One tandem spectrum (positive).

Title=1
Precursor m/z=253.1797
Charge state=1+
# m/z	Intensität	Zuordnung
57.0703	999	C4H9+
67.0545	210	C5H7+
69.0701	262	C5H9+
71.0858	440	C5H11+
81.0699	297	C6H9+
83.0857	95	C6H11+
95.0853	253	C7H11+
99.0804	362	C6H11O+
109.1009	466	C8H13+
127.1115	402	C8H15O+
Interpretation: Composition C15H25O3+; not identified further. Confidence 0.99. tR 7.1 min.

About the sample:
Species: Homo sapiens
MS platform: Q Exactive
Sample: material: stool; method: C18 reverse phase, positive mode, Q Exactive; treatment: sleep restriction/sleep loss; time: visit 2; extract: ethanol-water (9:1)
Project: ONR Primary - Stool
Repository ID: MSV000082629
